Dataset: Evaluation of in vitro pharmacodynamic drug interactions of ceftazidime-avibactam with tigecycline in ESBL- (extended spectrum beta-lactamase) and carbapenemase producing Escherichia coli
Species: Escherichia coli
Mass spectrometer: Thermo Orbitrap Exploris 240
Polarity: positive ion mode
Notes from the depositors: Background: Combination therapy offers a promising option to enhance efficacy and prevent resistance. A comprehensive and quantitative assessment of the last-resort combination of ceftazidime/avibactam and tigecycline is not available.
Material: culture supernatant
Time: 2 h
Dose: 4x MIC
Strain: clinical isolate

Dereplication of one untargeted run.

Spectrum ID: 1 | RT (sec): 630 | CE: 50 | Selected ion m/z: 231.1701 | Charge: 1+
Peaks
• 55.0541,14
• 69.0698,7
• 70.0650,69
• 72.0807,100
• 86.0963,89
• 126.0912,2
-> C11H22N2O3, [M+H]+: ValylIsoleucine or an isomer (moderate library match). CCC(C)C(NC(=O)C(N)C(C)C)C(=O)O.
Annotated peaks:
- 86.0963: C5H12N+
- 72.0807: C4H10N+
- 70.0650: C4H8N+
- 55.0541: C4H7+

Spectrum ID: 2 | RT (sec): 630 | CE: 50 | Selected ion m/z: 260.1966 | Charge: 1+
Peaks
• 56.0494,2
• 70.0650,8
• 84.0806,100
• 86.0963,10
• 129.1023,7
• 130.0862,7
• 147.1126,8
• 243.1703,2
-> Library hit: H-Lys-Leu-OH; C12H25N3O3; [M+H]+; CC(C)CC(NC(=O)C(N)CCCCN)C(=O)O. Stereochemistry is not determined.
Annotated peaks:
- 243.1703: C12H23N2O3+ loss of NH3
- 147.1126: C6H15N2O2+
- 130.0862: C6H12NO2+
- 129.1023: C6H13N2O+
- 86.0963: C5H12N+
- 84.0806: C5H10N+
- 56.0494: C3H6N+

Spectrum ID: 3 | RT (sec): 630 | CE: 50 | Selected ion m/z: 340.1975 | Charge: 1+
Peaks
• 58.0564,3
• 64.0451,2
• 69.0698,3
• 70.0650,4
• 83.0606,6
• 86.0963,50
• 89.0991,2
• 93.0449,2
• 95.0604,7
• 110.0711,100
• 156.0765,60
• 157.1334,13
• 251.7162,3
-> Ion C15H26N5O4+, likely [M+H]+ of C15H25N5O4; structure open.
Candidates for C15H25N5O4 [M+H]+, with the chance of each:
- CCC(C)C(NC(=O)C(C)N)C(=O)NC(Cc1cnc[nH]1)C(=O)O (0.46)
- CC(C)CC(NC(=O)C(C)N)C(=O)NC(Cc1cnc[nH]1)C(=O)O (0.05)
- not listed (0.49)
Annotated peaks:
- 157.1334: C8H17N2O+
- 156.0765: C6H10N3O2+
- 110.0711: C5H8N3+
- 95.0604: C5H7N2+
- 86.0963: C5H12N+
- 83.0606: C4H7N2+

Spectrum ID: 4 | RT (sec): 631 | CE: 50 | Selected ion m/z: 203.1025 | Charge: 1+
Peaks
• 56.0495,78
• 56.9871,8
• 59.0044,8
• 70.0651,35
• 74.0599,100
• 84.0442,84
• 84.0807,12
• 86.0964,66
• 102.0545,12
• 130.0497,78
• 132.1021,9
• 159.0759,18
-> Composition C8H15N2O4+; not identified further.
Annotated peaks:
- 159.0759: C6H11N2O3+ loss of C2H4O
- 132.1021: C6H14NO2+ loss of C2HNO2
- 130.0497: C5H8NO3+ loss of C3H7NO
- 102.0545: C4H8NO2+
- 86.0964: C5H12N+
- 84.0807: C5H10N+
- 84.0442: C4H6NO+
- 74.0599: C3H8NO+
- 70.0651: C4H8N+
- 56.0495: C3H6N+

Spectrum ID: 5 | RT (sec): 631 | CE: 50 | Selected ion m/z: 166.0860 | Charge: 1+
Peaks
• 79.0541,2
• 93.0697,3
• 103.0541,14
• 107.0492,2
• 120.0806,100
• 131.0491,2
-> Phenylalanine, C9H11NO2, [M+H]+, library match (level 2). SMILES NC(Cc1ccccc1)C(=O)O.
Annotated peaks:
- 131.0491: C9H7O+ loss of H2O + NH3
- 120.0806: C8H10N+ loss of CH2O2
- 107.0492: C7H7O+ loss of C2H5NO
- 103.0541: C8H7+ loss of CH5NO2
- 93.0697: C7H9+ loss of C2H3NO2
- 79.0541: C6H7+ loss of C3H5NO2

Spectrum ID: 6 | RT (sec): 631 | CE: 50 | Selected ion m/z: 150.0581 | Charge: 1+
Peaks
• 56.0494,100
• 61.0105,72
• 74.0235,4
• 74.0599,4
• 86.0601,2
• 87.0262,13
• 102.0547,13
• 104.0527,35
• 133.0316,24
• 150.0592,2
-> Putatively Methionine (C5H11NO2S, [M+H]+): CSCCC(N)C(=O)O A positional isomer or stereoisomer could give the same spectrum.
Annotated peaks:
- 150.0592: C5H12NO2S+ (precursor)
- 133.0316: C5H9O2S+ loss of NH3
- 104.0527: C4H10NS+ loss of CH2O2
- 102.0547: C4H8NO2+ loss of CH4S
- 87.0262: C4H7S+ loss of CH5NO2
- 74.0599: C3H8NO+ loss of C2H4OS
- 74.0235: C2H4NO2+ loss of C3H8S
- 61.0105: C2H5S+ loss of C3H7NO2
- 56.0494: C3H6N+ loss of C2H6O2S

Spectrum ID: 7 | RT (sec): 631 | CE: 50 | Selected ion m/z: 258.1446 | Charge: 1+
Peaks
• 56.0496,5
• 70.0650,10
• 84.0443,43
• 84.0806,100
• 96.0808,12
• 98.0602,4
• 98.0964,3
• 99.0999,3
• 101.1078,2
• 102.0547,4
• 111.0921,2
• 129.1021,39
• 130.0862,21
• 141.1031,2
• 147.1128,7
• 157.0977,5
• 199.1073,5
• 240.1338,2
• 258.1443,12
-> Composition C11H20N3O4+; not identified further.
Annotated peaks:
- 258.1443: C11H20N3O4+ (precursor)
- 199.1073: C9H15N2O3+ loss of C2H5NO
- 157.0977: C7H13N2O2+
- 147.1128: C6H15N2O2+
- 130.0862: C6H12NO2+
- 129.1021: C6H13N2O+
- 102.0547: C4H8NO2+
- 96.0808: C6H10N+
- 84.0806: C5H10N+
- 84.0443: C4H6NO+
- 70.0650: C4H8N+
- 56.0496: C3H6N+

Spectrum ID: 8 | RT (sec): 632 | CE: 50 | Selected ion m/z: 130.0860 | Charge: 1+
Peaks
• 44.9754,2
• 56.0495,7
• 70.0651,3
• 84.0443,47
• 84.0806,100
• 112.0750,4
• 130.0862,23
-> Composition C6H12NO2+; not identified further. Class: Carboxylic acids and derivatives.
Annotated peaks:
- 130.0862: C6H12NO2+ (precursor)
- 84.0806: C5H10N+ loss of CH2O2
- 84.0443: C4H6NO+ loss of C2H6O
- 56.0495: C3H6N+ loss of C3H6O2

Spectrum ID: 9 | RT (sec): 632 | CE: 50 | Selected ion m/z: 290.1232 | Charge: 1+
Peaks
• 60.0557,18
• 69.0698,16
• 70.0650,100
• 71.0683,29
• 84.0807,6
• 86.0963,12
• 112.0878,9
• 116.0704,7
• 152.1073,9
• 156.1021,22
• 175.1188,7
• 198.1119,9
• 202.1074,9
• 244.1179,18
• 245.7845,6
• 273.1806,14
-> Ion C12H20NO7+, likely [M+H]+ of C12H19NO7; structure open. Class: Carboxylic acids and derivatives.
Annotated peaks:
- 244.1179: C11H18NO5+ loss of CH2O2
- 202.1074: C9H16NO4+ loss of C3H4O3
- 198.1119: C10H16NO3+ loss of C2H4O4
- 156.1021: C8H14NO2+
- 152.1073: C9H14NO+
- 116.0704: C5H10NO2+
- 86.0963: C5H12N+
- 84.0807: C5H10N+
- 70.0650: C4H8N+
- 69.0698: C5H9+

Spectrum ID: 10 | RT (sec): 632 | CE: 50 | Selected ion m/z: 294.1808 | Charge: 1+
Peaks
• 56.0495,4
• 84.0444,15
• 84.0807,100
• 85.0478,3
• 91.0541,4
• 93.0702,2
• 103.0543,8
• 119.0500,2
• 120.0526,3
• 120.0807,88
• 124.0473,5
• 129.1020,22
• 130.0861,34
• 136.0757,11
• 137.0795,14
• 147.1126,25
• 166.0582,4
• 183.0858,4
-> Composition C15H24N3O3+; not identified further.
Annotated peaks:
- 147.1126: C6H15N2O2+
- 136.0757: C8H10NO+
- 130.0861: C6H12NO2+
- 129.1020: C6H13N2O+
- 120.0807: C8H10N+
- 103.0543: C8H7+
- 91.0541: C7H7+
- 84.0807: C5H10N+
- 84.0444: C4H6NO+

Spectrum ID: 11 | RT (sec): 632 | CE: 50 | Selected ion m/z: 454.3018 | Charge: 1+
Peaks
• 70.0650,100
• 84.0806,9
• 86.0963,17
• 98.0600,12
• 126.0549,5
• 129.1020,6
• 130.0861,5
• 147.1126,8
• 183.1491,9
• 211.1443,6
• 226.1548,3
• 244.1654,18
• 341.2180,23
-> Ion C22H40N5O5+, likely [M+H]+ of C22H39N5O5; structure open.
Candidates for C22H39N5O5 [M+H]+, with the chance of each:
- CCC(C)C(N)C(=O)N1CCCC1C(=O)N1CCCC1C(=O)NC(CCCCN)C(=O)O (in silico) (0.20)
- not listed (0.80)
Annotated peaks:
- 341.2180: C16H29N4O4+
- 244.1654: C11H22N3O3+
- 211.1443: C11H19N2O2+
- 183.1491: C10H19N2O+
- 147.1126: C6H15N2O2+
- 130.0861: C6H12NO2+
- 129.1020: C6H13N2O+
- 126.0549: C6H8NO2+
- 98.0600: C5H8NO+
- 86.0963: C5H12N+
- 84.0806: C5H10N+
- 70.0650: C4H8N+

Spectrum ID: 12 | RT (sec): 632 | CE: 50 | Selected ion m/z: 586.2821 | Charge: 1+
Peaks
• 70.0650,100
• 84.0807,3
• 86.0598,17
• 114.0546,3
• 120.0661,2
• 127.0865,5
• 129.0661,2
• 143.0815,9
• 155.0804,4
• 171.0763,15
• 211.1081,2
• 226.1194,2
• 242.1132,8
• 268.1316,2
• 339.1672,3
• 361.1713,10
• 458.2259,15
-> Ion C24H40N7O10+, likely [M+H]+ of C24H39N7O10; structure open. Class: Polypeptides.
Annotated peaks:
- 361.1713: C14H25N4O7+
- 242.1132: C10H16N3O4+
- 171.0763: C7H11N2O3+
- 143.0815: C6H11N2O2+
- 127.0865: C6H11N2O+
- 86.0598: C4H8NO+
- 70.0650: C4H8N+

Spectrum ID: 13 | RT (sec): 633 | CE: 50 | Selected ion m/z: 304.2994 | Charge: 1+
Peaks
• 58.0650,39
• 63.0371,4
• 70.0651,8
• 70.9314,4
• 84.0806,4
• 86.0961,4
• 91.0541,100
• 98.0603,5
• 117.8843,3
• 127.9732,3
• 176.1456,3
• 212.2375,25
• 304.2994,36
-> Composition C21H38N+; not identified further.
Annotated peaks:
- 304.2994: C21H38N+ (precursor)
- 212.2375: C14H30N+ loss of C7H8
- 91.0541: C7H7+
- 70.0651: C4H8N+
- 58.0650: C3H8N+

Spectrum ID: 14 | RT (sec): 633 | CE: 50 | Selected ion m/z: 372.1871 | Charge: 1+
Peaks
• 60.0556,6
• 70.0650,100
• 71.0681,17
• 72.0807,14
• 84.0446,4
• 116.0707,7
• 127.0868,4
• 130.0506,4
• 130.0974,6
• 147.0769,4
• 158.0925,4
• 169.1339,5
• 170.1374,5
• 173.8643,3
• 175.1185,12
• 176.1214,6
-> Ion C15H26N5O6+, likely [M+H]+ of C15H25N5O6; structure open.
Candidates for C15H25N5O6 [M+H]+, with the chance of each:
- CC(N)C(=O)NCC(=O)N1CCCC1C(=O)NC(CCC(N)=O)C(=O)O (in silico) (0.20)
- not listed (0.80)
Annotated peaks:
- 175.1185: C6H15N4O2+
- 169.1339: C9H17N2O+
- 147.0769: C5H11N2O3+
- 130.0974: C5H12N3O+
- 130.0506: C5H8NO3+
- 127.0868: C6H11N2O+
- 116.0707: C5H10NO2+
- 72.0807: C4H10N+
- 70.0650: C4H8N+

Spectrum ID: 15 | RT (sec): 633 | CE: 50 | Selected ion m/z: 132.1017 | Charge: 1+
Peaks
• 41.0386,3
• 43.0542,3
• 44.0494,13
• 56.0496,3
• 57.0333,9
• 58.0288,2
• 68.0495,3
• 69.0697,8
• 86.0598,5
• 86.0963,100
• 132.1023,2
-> C6H13NO2, [M+H]+: Leucine or an isomer (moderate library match). CC(C)CC(N)C(=O)O Could also be Norleucine (CCCCC(N)C(=O)O).
Annotated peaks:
- 132.1023: C6H14NO2+ (precursor)
- 86.0963: C5H12N+ loss of CH2O2
- 69.0697: C5H9+ loss of CH5NO2
- 44.0494: C2H6N+ loss of C4H8O2
- 43.0542: C3H7+ loss of C3H7NO2
- 41.0386: C3H5+ loss of C3H9NO2

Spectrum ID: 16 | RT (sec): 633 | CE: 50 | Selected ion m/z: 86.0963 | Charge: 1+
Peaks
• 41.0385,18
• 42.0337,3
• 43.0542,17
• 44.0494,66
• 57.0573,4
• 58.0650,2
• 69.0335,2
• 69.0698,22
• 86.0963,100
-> Composition C5H12N+; not identified further. May be an in-source fragment.
Annotated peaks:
- 86.0963: C5H12N+ (precursor)
- 69.0698: C5H9+ loss of NH3
- 44.0494: C2H6N+ loss of C3H6
- 43.0542: C3H7+ loss of C2H5N
- 42.0337: C2H4N+ loss of C3H8
- 41.0385: C3H5+ loss of C2H7N

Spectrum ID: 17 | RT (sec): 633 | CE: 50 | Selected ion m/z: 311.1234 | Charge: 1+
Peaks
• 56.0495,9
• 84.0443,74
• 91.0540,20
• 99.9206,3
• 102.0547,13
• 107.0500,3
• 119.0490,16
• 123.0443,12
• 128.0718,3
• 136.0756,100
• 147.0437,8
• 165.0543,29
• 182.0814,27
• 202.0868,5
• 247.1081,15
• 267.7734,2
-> Level 2: alpha-Glutamyl-Tyrosine | C14H18N2O6 | [M+H]+ | C(CC(=O)O)C(N)C(=O)NC(Cc1ccc(O)cc1)C(=O)O.
Annotated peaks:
- 182.0814: C9H12NO3+ (*NC(Cc1ccc(O)cc1)C(=O)O)
- 165.0543: C9H9O3+ (*C(Cc1ccc(O)cc1)C(=O)O)
- 147.0437: C9H7O2+
- 136.0756: C8H10NO+ tyrosine immonium
- 123.0443: C7H7O2+
- 119.0490: C8H7O+
- 102.0547: C4H8NO2+ (*C(N)CCC(=O)O)
- 84.0443: C4H6NO+
- 56.0495: C3H6N+

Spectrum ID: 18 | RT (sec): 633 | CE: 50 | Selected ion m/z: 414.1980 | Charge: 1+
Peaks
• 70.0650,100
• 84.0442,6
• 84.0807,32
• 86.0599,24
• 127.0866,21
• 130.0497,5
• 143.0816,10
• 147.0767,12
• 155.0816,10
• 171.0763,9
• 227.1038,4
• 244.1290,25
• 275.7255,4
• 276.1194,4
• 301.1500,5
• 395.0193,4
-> Ion C17H28N5O7+, likely [M+H]+ of C17H27N5O7; structure open. Class: Polypeptides.
Annotated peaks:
- 301.1500: C12H21N4O5+
- 244.1290: C10H18N3O4+
- 171.0763: C7H11N2O3+
- 155.0816: C7H11N2O2+
- 147.0767: C5H11N2O3+
- 143.0816: C6H11N2O2+
- 130.0497: C5H8NO3+
- 127.0866: C6H11N2O+
- 86.0599: C4H8NO+
- 84.0807: C5H10N+
- 84.0442: C4H6NO+
- 70.0650: C4H8N+

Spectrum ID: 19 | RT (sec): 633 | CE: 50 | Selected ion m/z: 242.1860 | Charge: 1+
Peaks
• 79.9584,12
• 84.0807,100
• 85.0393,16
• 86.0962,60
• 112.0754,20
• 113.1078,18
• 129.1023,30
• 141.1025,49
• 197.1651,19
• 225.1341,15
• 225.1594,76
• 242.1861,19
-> Ion C12H24N3O2+, likely [M+H]+ of C12H23N3O2; structure open.
Candidates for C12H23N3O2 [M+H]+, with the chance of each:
- 3-(4-aminobutyl)-6-(2-methylpropyl)piperazine-2,5-dione, CC(C)CC1NC(=O)C(CCCCN)NC1=O (0.24)
- 3-(4-aminobutyl)-6-[(2S)-butan-2-yl]piperazine-2,5-dione, CCC(C)C1NC(=O)C(CCCCN)NC1=O (in silico) (0.04)
- not listed (0.72)
Annotated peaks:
- 242.1861: C12H24N3O2+ (precursor)
- 225.1594: C12H21N2O2+ loss of NH3
- 197.1651: C11H21N2O+ loss of CH3NO
- 141.1025: C7H13N2O+
- 129.1023: C6H13N2O+
- 113.1078: C6H13N2+
- 112.0754: C6H10NO+
- 86.0962: C5H12N+
- 85.0393: C3H5N2O+
- 84.0807: C5H10N+

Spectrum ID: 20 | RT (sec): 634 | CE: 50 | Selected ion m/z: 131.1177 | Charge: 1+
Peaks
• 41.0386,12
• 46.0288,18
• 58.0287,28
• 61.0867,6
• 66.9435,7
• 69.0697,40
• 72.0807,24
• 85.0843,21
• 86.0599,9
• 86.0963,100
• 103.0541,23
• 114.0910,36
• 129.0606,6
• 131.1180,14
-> Ion C6H15N2O+, likely [M+H]+ of C6H14N2O; structure open.
Candidates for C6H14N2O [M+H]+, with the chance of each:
- N-(5-aminopentyl)formamide, NCCCCCNC=O (0.45)
- not listed (0.55)
Annotated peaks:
- 131.1180: C6H15N2O+ (precursor)
- 114.0910: C6H12NO+ loss of NH3
- 86.0963: C5H12N+ loss of CH3NO
- 86.0599: C4H8NO+ loss of C2H7N
- 72.0807: C4H10N+ loss of C2H5NO
- 69.0697: C5H9+ loss of CH6N2O
- 58.0287: C2H4NO+ loss of C4H11N
- 46.0288: CH4NO+ loss of C5H11N
- 41.0386: C3H5+ loss of C3H10N2O
